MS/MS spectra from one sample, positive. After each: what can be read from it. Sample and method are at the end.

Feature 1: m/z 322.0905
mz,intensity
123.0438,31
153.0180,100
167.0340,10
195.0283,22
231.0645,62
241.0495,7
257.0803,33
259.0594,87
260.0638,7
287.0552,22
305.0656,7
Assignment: C15H16NO7+; most likely C15H12O7 as [M+NH4]+. No structure assigned. RT 7.9 min.
Peak assignments: m/z 123.0438 C7H7O2+; m/z 153.0180 C7H5O4+; m/z 167.0340 C8H7O4+; m/z 195.0283 C9H7O5+; m/z 231.0645 C13H11O4+; m/z 241.0495 C14H9O4+; m/z 259.0594 C14H11O5+; m/z 287.0552 C15H11O6+; m/z 305.0656 C15H13O7+
Chance of each structure for C15H12O7 [M+NH4]+: alphitonin, O=C1c2c(O)cc(O)cc2OC1(O)Cc1ccc(O)c(O)c1 0.10; something else 0.90

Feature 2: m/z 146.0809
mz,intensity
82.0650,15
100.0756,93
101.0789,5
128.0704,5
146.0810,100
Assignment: The ion is C6H12NO3+. Class: Carboxylic acids and derivatives. RT 7.9 min.
Peak assignments: m/z 82.0650 C5H8N+; m/z 100.0756 C5H10NO+; m/z 128.0704 C6H10NO2+; m/z 146.0810 C6H12NO3+ (precursor)

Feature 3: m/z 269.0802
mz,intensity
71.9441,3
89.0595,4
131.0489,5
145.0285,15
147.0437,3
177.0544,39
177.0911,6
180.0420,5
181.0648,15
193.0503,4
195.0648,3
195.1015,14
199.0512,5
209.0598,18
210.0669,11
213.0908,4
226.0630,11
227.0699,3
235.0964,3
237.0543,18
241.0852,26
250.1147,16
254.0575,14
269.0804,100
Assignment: The ion is C16H13O4+. Class: Cinnamic acids and derivatives. RT 7.9 min.
Peak assignments: m/z 131.0489 C9H7O+; m/z 145.0285 C9H5O2+; m/z 147.0437 C9H7O2+; m/z 177.0544 C10H9O3+; m/z 180.0420 C9H8O4+•; m/z 181.0648 C13H9O+; m/z 193.0503 C10H9O4+; m/z 209.0598 C14H9O2+; m/z 210.0669 C14H10O2+•; m/z 213.0908 C14H13O2+; m/z 226.0630 C14H10O3+•; m/z 227.0699 C14H11O3+; m/z 237.0543 C15H9O3+; m/z 241.0852 C15H13O3+; m/z 254.0575 C15H10O4+•; m/z 269.0804 C16H13O4+ (precursor)

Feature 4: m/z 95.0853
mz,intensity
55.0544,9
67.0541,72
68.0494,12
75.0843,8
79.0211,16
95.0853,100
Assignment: The ion is C7H11+. May be an in-source fragment. RT 8.0 min.
Peak assignments: m/z 55.0544 C4H7+; m/z 67.0541 C5H7+; m/z 95.0853 C7H11+ (precursor)

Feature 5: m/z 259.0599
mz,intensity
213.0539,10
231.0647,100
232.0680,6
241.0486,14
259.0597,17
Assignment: The ion is C14H11O5+. RT 8.1 min.
Peak assignments: m/z 213.0539 C13H9O3+; m/z 231.0647 C13H11O4+; m/z 241.0486 C14H9O4+; m/z 259.0597 C14H11O5+ (precursor)

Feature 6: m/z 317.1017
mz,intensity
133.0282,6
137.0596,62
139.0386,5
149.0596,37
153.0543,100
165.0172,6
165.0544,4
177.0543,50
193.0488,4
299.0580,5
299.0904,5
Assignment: C17H17O6+; most likely C17H16O6 as [M+H]+. No structure assigned. Class: Isoflavonoids. RT 8.1 min.
Peak assignments: m/z 133.0282 C8H5O2+; m/z 137.0596 C8H9O2+; m/z 139.0386 C7H7O3+; m/z 149.0596 C9H9O2+; m/z 153.0543 C8H9O3+; m/z 165.0172 C8H5O4+; m/z 165.0544 C9H9O3+; m/z 177.0543 C10H9O3+; m/z 193.0488 C10H9O4+; m/z 299.0904 C17H15O5+

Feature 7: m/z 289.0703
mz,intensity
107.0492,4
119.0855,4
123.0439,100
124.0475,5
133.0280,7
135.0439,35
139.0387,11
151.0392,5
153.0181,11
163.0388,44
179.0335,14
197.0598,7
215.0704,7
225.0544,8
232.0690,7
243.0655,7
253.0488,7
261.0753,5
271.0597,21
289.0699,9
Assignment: C15H13O6+; most likely C15H12O6 as [M+H]+. No structure assigned. RT 8.1 min.
Peak assignments: m/z 107.0492 C7H7O+; m/z 123.0439 C7H7O2+; m/z 133.0280 C8H5O2+; m/z 135.0439 C8H7O2+; m/z 139.0387 C7H7O3+; m/z 151.0392 C8H7O3+; m/z 153.0181 C7H5O4+; m/z 163.0388 C9H7O3+; m/z 179.0335 C9H7O4+; m/z 197.0598 C13H9O2+; m/z 215.0704 C13H11O3+; m/z 225.0544 C14H9O3+; m/z 243.0655 C14H11O4+; m/z 253.0488 C15H9O4+; m/z 261.0753 C14H13O5+; m/z 271.0597 C15H11O5+; m/z 289.0699 C15H13O6+ (precursor)
Chance of each structure for C15H12O6 [M+H]+: O=C1c2cc(O)c(O)cc2OCC1c1ccc(O)c(O)c1 (in silico) 0.06; O=C1c2ccc(O)cc2OCC1c1cc(O)c(O)c(O)c1 0.05; O=C1c2cc(O)cc(O)c2OCC1c1ccc(O)c(O)c1 0.03; something else 0.86

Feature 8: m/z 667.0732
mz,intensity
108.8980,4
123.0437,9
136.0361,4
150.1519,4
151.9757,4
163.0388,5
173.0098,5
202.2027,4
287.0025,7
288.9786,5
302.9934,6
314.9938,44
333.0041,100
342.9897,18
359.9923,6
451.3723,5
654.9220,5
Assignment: No confident match or formula. RT 8.1 min.

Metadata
The study covers: Bacteria, Fungi
Instrument: Q Exactive Plus
Sample: extract: 50% methanol soak; method: reverse phase LC-MS/MS, Q Exactive Plus; material: wood shavings extract
Data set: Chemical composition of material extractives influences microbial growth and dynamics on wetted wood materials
